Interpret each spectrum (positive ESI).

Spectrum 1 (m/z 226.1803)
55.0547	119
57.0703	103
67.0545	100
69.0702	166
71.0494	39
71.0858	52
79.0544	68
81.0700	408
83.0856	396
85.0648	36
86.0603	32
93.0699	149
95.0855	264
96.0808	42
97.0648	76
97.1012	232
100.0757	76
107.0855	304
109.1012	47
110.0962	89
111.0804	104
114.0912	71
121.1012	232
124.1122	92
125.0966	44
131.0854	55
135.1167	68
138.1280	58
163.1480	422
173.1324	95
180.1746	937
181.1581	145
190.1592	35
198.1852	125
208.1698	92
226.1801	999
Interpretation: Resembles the [M+H-H2O]+ spectrum of FA 13:1;O2 (m/z 227.1642); the precursor differs by +HN -O. That gives C13H24NO2+. Probably O replaced by NH (such as acid to amide); the site is not known. Treat the relationship as a lead only. Eluted at 313 s.
Annotated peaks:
  55.0547 = C4H7+ (loss of C9H17NO2)
  57.0703 = C4H9+ (loss of C9H15NO2)
  67.0545 = C5H7+ (loss of C8H17NO2)
  69.0702 = C5H9+ (loss of C8H15NO2)
  71.0494 = C4H7O+ (loss of C9H17NO)
  71.0858 = C5H11+ (loss of C8H13NO2)
  79.0544 = C6H7+ (loss of C7H17NO2)
  81.0700 = C6H9+ (loss of C7H15NO2)
  83.0856 = C6H11+ (loss of C7H13NO2)
  85.0648 = C5H9O+ (loss of C8H15NO)
  93.0699 = C7H9+ (loss of C6H15NO2)
  95.0855 = C7H11+ (loss of C6H13NO2)
  96.0808 = C6H10N+ (loss of C7H14O2)
  97.0648 = C6H9O+ (loss of C7H15NO)
  97.1012 = C7H13+ (loss of C6H11NO2)
  100.0757 = C5H10NO+ (loss of C8H14O)
  107.0855 = C8H11+ (loss of C5H13NO2)
  109.1012 = C8H13+ (loss of C5H11NO2)
  110.0962 = C7H12N+ (loss of C6H12O2)
  111.0804 = C7H11O+ (loss of C6H13NO)
  114.0912 = C6H12NO+ (loss of C7H12O)
  121.1012 = C9H13+ (loss of C4H11NO2)
  124.1122 = C8H14N+ (loss of C5H10O2)
  125.0966 = C8H13O+ (loss of C5H11NO)
  135.1167 = C10H15+ (loss of C3H9NO2)
  138.1280 = C9H16N+ (loss of C4H8O2)
  163.1480 = C12H19+ (loss of CH5NO2)
  180.1746 = C12H22N+ (loss of CH2O2)
  181.1581 = C12H21O+ (loss of CH3NO)
  226.1801 = C13H24NO2+ precursor

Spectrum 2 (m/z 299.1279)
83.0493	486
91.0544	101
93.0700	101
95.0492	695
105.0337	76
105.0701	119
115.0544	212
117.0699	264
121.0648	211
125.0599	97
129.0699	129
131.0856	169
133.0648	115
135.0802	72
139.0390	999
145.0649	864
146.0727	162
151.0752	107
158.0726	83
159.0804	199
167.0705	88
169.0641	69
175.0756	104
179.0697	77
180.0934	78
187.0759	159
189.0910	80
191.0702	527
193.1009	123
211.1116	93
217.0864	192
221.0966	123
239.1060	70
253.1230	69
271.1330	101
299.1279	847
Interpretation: Ion formula C18H19O4+; adduct and structure open. Likely class: Pyrans. (p = 0.99). Eluted at 364 s.
Annotated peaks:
  83.0493 = C5H7O+
  91.0544 = C7H7+
  93.0700 = C7H9+
  95.0492 = C6H7O+
  105.0337 = C7H5O+ (loss of C11H14O3)
  105.0701 = C8H9+ (loss of C10H10O4)
  115.0544 = C9H7+ (loss of C9H12O4)
  117.0699 = C9H9+ (loss of C9H10O4)
  121.0648 = C8H9O+ (loss of C10H10O3)
  125.0599 = C7H9O2+ (loss of C11H10O2)
  129.0699 = C10H9+ (loss of C8H10O4)
  131.0856 = C10H11+ (loss of C8H8O4)
  133.0648 = C9H9O+ (loss of C9H10O3)
  135.0802 = C9H11O+ (loss of C9H8O3)
  139.0390 = C7H7O3+ (loss of C11H12O)
  145.0649 = C10H9O+ (loss of C8H10O3)
  146.0727 = C10H10O+•
  151.0752 = C9H11O2+ (loss of C9H8O2)
  159.0804 = C11H11O+ (loss of C7H8O3)
  167.0705 = C9H11O3+ (loss of C9H8O)
  169.0641 = C12H9O+ (loss of C6H10O3)
  175.0756 = C11H11O2+ (loss of C7H8O2)
  179.0697 = C10H11O3+ (loss of C8H8O)
  187.0759 = C12H11O2+ (loss of C6H8O2)
  189.0910 = C12H13O2+ (loss of C6H6O2)
  191.0702 = C11H11O3+ (loss of C7H8O)
  193.1009 = C15H13+ (loss of C3H6O4)
  211.1116 = C15H15O+ (loss of C3H4O3)
  217.0864 = C13H13O3+ (loss of C5H6O)
  221.0966 = C16H13O+ (loss of C2H6O3)
  239.1060 = C16H15O2+ (loss of C2H4O2)
  253.1230 = C17H17O2+ (loss of CH2O2)
  271.1330 = C17H19O3+ (loss of CO)
  299.1279 = C18H19O4+ precursor

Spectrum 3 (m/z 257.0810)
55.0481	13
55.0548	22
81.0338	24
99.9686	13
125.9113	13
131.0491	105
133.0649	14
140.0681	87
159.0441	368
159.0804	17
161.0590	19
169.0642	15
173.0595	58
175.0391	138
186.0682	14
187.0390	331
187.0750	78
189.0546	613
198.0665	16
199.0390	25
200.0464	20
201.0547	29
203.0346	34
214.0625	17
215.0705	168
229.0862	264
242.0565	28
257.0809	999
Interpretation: Ion formula C15H13O4+; adduct and structure open. Likely class: Coumarins and derivatives. (p = 1.00). Eluted at 317 s.
Annotated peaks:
  131.0491 = C9H7O+ (loss of C6H6O3)
  159.0441 = C10H7O2+ (loss of C5H6O2)
  173.0595 = C11H9O2+ (loss of C4H4O2)
  175.0391 = C10H7O3+ (loss of C5H6O)
  187.0390 = C11H7O3+ (loss of C4H6O)
  187.0750 = C12H11O2+ (loss of C3H2O2)
  189.0546 = C11H9O3+ (loss of C4H4O)
  199.0390 = C12H7O3+ (loss of C3H6O)
  201.0547 = C12H9O3+ (loss of C3H4O)
  203.0346 = C11H7O4+ (loss of C4H6)
  215.0705 = C13H11O3+ (loss of C2H2O)
  229.0862 = C14H13O3+ (loss of CO)
  257.0809 = C15H13O4+ precursor

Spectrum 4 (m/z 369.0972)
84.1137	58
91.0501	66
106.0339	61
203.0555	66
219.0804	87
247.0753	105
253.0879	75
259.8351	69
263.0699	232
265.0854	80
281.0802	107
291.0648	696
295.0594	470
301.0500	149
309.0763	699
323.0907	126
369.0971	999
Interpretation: Ion formula C20H17O7+; adduct and structure open. (p = 0.99). Eluted at 368 s.
Annotated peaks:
  203.0555 = C8H11O6+ (loss of C12H6O)
  219.0804 = C16H11O+ (loss of C4H6O6)
  247.0753 = C17H11O2+ (loss of C3H6O5)
  263.0699 = C17H11O3+ (loss of C3H6O4)
  265.0854 = C17H13O3+ (loss of C3H4O4)
  281.0802 = C17H13O4+ (loss of C3H4O3)
  291.0648 = C18H11O4+ (loss of C2H6O3)
  295.0594 = C17H11O5+ (loss of C3H6O2)
  309.0763 = C18H13O5+ (loss of C2H4O2)
  323.0907 = C19H15O5+ (loss of CH2O2)
  369.0971 = C20H17O7+ precursor

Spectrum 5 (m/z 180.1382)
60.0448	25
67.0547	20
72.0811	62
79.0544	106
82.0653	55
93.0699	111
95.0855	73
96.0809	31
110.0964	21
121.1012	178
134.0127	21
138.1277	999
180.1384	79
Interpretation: Ion formula C11H18NO+; adduct and structure open. Possibly formed in the source. (p = 0.96). Eluted at 315 s.
Annotated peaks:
  72.0811 = C4H10N+ (loss of C7H8O)
  79.0544 = C6H7+ (loss of C5H11NO)
  82.0653 = C5H8N+ (loss of C6H10O)
  93.0699 = C7H9+ (loss of C4H9NO)
  95.0855 = C7H11+ (loss of C4H7NO)
  121.1012 = C9H13+ (loss of C2H5NO)
  138.1277 = C9H16N+ (loss of C2H2O)
  180.1384 = C11H18NO+ precursor

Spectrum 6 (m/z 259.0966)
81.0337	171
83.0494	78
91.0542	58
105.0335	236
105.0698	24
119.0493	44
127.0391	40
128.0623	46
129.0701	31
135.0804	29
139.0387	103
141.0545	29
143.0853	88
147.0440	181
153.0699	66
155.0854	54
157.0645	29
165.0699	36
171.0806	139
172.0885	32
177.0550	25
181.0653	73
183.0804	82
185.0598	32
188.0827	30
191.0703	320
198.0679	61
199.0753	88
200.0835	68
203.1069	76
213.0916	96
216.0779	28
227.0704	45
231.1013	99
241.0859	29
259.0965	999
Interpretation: Ion formula C15H15O4+; adduct and structure open. (p = 1.00). Eluted at 365 s.
Annotated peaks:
  81.0337 = C5H5O+ (loss of C10H10O3)
  83.0494 = C5H7O+ (loss of C10H8O3)
  91.0542 = C7H7+ (loss of C8H8O4)
  105.0335 = C7H5O+ (loss of C8H10O3)
  105.0698 = C8H9+ (loss of C7H6O4)
  119.0493 = C8H7O+ (loss of C7H8O3)
  127.0391 = C6H7O3+ (loss of C9H8O)
  128.0623 = C10H8+•
  129.0701 = C10H9+ (loss of C5H6O4)
  135.0804 = C9H11O+ (loss of C6H4O3)
  139.0387 = C7H7O3+ (loss of C8H8O)
  141.0545 = C7H9O3+ (loss of C8H6O)
  143.0853 = C11H11+ (loss of C4H4O4)
  147.0440 = C9H7O2+ (loss of C6H8O2)
  153.0699 = C12H9+ (loss of C3H6O4)
  155.0854 = C12H11+ (loss of C3H4O4)
  157.0645 = C11H9O+ (loss of C4H6O3)
  165.0699 = C13H9+ (loss of C2H6O4)
  171.0806 = C12H11O+ (loss of C3H4O3)
  177.0550 = C10H9O3+ (loss of C5H6O)
  181.0653 = C13H9O+ (loss of C2H6O3)
  183.0804 = C13H11O+ (loss of C2H4O3)
  185.0598 = C12H9O2+ (loss of C3H6O2)
  191.0703 = C11H11O3+ (loss of C4H4O)
  198.0679 = C13H10O2+•
  199.0753 = C13H11O2+ (loss of C2H4O2)
  200.0835 = C13H12O2+•
  203.1069 = C13H15O2+ (loss of C2O2)
  213.0916 = C14H13O2+ (loss of CH2O2)
  227.0704 = C14H11O3+ (loss of CH4O)
  231.1013 = C14H15O3+ (loss of CO)
  241.0859 = C15H13O3+ (loss of H2O)
  259.0965 = C15H15O4+ precursor

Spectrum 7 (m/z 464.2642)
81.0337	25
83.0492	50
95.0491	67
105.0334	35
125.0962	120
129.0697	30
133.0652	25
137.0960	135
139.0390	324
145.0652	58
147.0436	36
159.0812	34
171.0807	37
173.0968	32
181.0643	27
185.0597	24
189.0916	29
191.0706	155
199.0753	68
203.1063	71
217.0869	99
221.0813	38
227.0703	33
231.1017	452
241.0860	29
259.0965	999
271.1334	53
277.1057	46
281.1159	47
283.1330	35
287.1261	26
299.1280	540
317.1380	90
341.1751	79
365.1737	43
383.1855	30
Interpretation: C25H38NO7+; most likely C25H34O7 as [M+NH4]+. No structure assigned. (p = 0.71). Eluted at 367 s.
Annotated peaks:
  83.0492 = C5H7O+
  95.0491 = C6H7O+
  125.0962 = C8H13O+
  137.0960 = C9H13O+
  139.0390 = C7H7O3+
  145.0652 = C10H9O+
  191.0706 = C11H11O3+
  199.0753 = C13H11O2+
  203.1063 = C13H15O2+
  217.0869 = C13H13O3+
  231.1017 = C14H15O3+
  259.0965 = C15H15O4+
  271.1334 = C17H19O3+ (loss of C8H19NO4)
  317.1380 = C18H21O5+ (loss of C7H17NO2)
  365.1737 = C23H25O4+ (loss of C2H13NO3)

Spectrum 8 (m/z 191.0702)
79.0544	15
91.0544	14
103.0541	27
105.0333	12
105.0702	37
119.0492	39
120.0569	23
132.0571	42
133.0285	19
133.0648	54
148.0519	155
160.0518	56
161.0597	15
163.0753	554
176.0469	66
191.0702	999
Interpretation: [M+H-H2O]+, C11H12O4, COc1ccc(C=CC(=O)O)cc1OC, 3,4-Dimethoxycinnamic acid [level 2]. Eluted at 377 s.
Annotated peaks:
  79.0544 = C6H7+ (loss of C5H4O3)
  103.0541 = C8H7+ (loss of C3H4O3)
  105.0702 = C8H9+ (loss of C3H2O3)
  119.0492 = C8H7O+ (loss of C3H4O2)
  133.0285 = C8H5O2+ (loss of C3H6O)
  133.0648 = C9H9O+ (loss of C2H2O2)
  148.0519 = C9H8O2+•
  160.0518 = C10H8O2+•
  161.0597 = C10H9O2+ (loss of CH2O)
  163.0753 = C10H11O2+ (loss of CO)
  176.0469 = C10H8O3+•
  191.0702 = C11H11O3+ precursor

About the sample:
Acquired on: Q Exactive
Preparation in this study: Natural product library plates analysed by LC-MS/MS, Q Exactive, positive ionisation mode.
Run details: method: Q Exactive, positive mode; material: natural product library plate
Dataset: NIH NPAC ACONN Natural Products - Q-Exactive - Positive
Keywords: Natural Products
